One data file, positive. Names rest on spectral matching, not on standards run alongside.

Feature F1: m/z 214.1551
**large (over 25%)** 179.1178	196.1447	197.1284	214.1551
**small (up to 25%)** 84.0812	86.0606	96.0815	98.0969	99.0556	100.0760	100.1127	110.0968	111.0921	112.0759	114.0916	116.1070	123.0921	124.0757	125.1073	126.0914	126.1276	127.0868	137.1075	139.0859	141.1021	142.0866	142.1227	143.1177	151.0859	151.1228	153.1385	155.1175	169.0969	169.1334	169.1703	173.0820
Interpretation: Composition C10H20N3O2+; not identified further. Retention 0.3 min.
Peak assignments: 84.0812 = C5H10N+; 86.0606 = C4H8NO+; 96.0815 = C6H10N+; 98.0969 = C6H12N+; 99.0556 = C4H7N2O+; 100.0760 = C5H10NO+; 100.1127 = C6H14N+; 110.0968 = C7H12N+; 111.0921 = C6H11N2+; 112.0759 = C6H10NO+; 114.0916 = C6H12NO+; 116.1070 = C6H14NO+ (loss of C4H6N2O); 123.0921 = C7H11N2+ (loss of C3H9NO2); 124.0757 = C7H10NO+ (loss of C3H10N2O); 125.1073 = C7H13N2+ (loss of C3H7NO2); 126.0914 = C7H12NO+ (loss of C3H8N2O); 126.1276 = C8H16N+ (loss of C2H4N2O2); 127.0868 = C6H11N2O+ (loss of C4H9NO); 137.1075 = C8H13N2+ (loss of C2H7NO2); 141.1021 = C7H13N2O+ (loss of C3H7NO); 142.0866 = C7H12NO2+ (loss of C3H8N2); 142.1227 = C8H16NO+ (loss of C2H4N2O); 143.1177 = C7H15N2O+ (loss of C3H5NO); 151.1228 = C9H15N2+ (loss of CH5NO2); 153.1385 = C9H17N2+ (loss of CH3NO2); 169.0969 = C8H13N2O2+ (loss of C2H7N); 169.1334 = C9H17N2O+ (loss of CH3NO); 179.1178 = C10H15N2O+ (loss of H2O + NH3); 196.1447 = C10H18N3O+ (loss of H2O); 197.1284 = C10H17N2O2+ (loss of NH3); 214.1551 = C10H20N3O2+ precursor

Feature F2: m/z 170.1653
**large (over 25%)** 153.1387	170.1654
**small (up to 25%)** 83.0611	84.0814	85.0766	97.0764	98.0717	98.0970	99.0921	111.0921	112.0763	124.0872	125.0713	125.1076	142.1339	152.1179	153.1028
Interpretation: Composition C9H20N3+; not identified further. Retention 0.4 min.
Peak assignments: 83.0611 = C4H7N2+ (loss of C5H13N); 97.0764 = C5H9N2+ (loss of C4H11N); 98.0970 = C6H12N+ (loss of C3H8N2); 99.0921 = C5H11N2+ (loss of C4H9N); 111.0921 = C6H11N2+ (loss of C3H9N); 125.1076 = C7H13N2+ (loss of C2H7N); 142.1339 = C7H16N3+ (loss of C2H4); 153.1387 = C9H17N2+ (loss of NH3); 170.1654 = C9H20N3+ precursor

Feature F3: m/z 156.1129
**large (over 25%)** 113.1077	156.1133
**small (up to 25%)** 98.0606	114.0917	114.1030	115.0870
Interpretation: Composition C7H14N3O+; not identified further. Retention 0.7 min.
Peak assignments: 113.1077 = C6H13N2+ (loss of HNCO); 114.0917 = C6H12NO+ (loss of CH2N2); 114.1030 = C5H12N3+ (loss of C2H2O); 115.0870 = C5H11N2O+ (loss of C2H3N); 156.1133 = C7H14N3O+ precursor

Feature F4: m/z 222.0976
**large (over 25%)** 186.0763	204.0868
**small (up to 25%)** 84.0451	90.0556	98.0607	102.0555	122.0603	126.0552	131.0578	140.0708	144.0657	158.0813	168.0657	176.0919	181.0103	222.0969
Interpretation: Likely formula C8H15NO6 ([M+H]+, ion C8H16NO6+). Retention 0.7 min.
Peak assignments: 84.0451 = C4H6NO+; 90.0556 = C3H8NO2+; 102.0555 = C4H8NO2+; 122.0603 = C7H8NO+; 126.0552 = C6H8NO2+ (loss of C2H8O4); 140.0708 = C7H10NO2+ (loss of CH6O4); 144.0657 = C6H10NO3+ (loss of C2H6O3); 158.0813 = C7H12NO3+ (loss of CH2O2 + H2O); 168.0657 = C8H10NO3+ (loss of 3 H2O); 176.0919 = C7H14NO4+ (loss of CH2O2); 186.0763 = C8H12NO4+ (loss of 2 H2O); 204.0868 = C8H14NO5+ (loss of H2O); 222.0969 = C8H16NO6+ precursor

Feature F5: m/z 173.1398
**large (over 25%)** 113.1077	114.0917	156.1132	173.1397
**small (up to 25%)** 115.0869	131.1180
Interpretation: [M+H]+ of Acetylagmatine (C7H16N4O); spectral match. CC(=O)NCCCCN=C(N)N Isomers are not excluded. Retention 0.9 min.
Peak assignments: 113.1077 = C6H13N2+ (loss of CH4N2O); 114.0917 = C6H12NO+ from *CCCCNC(C)=O; 115.0869 = C5H11N2O+ (loss of C2H6N2); 131.1180 = C6H15N2O+ (loss of CH2N2); 156.1132 = C7H14N3O+ (loss of NH3); 173.1397 = C7H17N4O+ precursor

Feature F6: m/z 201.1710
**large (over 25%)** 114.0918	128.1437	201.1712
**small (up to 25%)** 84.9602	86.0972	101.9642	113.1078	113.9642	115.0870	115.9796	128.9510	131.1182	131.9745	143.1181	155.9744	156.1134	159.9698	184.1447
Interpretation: Likely formula C9H20N4O ([M+H]+, ion C9H21N4O+). Retention 1.1 min.
Peak assignments: 113.1078 = C6H13N2+ (loss of C3H8N2O); 114.0918 = C6H12NO+ (loss of C3H9N3); 115.0870 = C5H11N2O+ (loss of C4H10N2); 128.1437 = C8H18N+ (loss of CH3N3O); 131.1182 = C6H15N2O+ (loss of C3H6N2); 143.1181 = C7H15N2O+ (loss of C2H6N2); 156.1134 = C7H14N3O+ (loss of C2H7N); 184.1447 = C9H18N3O+ (loss of NH3); 201.1712 = C9H21N4O+ precursor

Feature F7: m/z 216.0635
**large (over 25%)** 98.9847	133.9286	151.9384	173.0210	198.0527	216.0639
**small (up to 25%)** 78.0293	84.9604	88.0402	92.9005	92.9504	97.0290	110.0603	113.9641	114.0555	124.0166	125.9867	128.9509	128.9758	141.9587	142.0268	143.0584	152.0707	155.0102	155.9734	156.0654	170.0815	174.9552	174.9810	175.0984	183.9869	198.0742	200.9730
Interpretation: Composition C10H11NNaO3+; not identified further. Another ion of the same compound would help confirm this. Retention 1.1 min.
Peak assignments: 97.0290 = C5H5O2+; 114.0555 = C5H8NO2+; 142.0268 = C7H5NNaO+ (loss of C3H6O2); 152.0707 = C8H10NO2+ (loss of C2HNaO); 156.0654 = C7H10NO3+ (loss of C3HNa); 173.0210 = C8H6NaO3+ (loss of C2H5N); 198.0527 = C10H9NNaO2+ (loss of H2O); 216.0639 = C10H11NNaO3+ precursor

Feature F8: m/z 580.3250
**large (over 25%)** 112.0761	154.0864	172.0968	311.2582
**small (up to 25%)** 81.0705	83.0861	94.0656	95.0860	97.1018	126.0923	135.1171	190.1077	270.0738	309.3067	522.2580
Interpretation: Likely formula C27H50NO10P ([M+H]+, ion C27H51NO10P+). Retention 5.3 min.
Peak assignments: 81.0705 = C6H9+; 95.0860 = C7H11+; 97.1018 = C7H13+; 112.0761 = C6H10NO+; 135.1171 = C10H15+; 154.0864 = C8H12NO2+; 172.0968 = C8H14NO3+; 190.1077 = C8H16NO4+
Chance of each structure for C27H50NO10P [M+H]+: CCCCCCC=CCCCCCCCC(=O)OCC(O)COP(=O)(O)OCC(NC(=O)CCCC)C(=O)O (0.11); CCCCCCC=CCCCCCCCC(=O)OCC(O)COP(=O)(O)OCCNC(=O)CCCCC(=O)O (in silico) (0.03); not listed (0.86)

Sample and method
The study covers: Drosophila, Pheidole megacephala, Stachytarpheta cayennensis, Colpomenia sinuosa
Instrument: Q Exactive
Material: insect
Method: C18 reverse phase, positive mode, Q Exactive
Extract: methanol-water (4:1)
Latitude and longitude as deposited: 21.62 N, 158.02 W
Study: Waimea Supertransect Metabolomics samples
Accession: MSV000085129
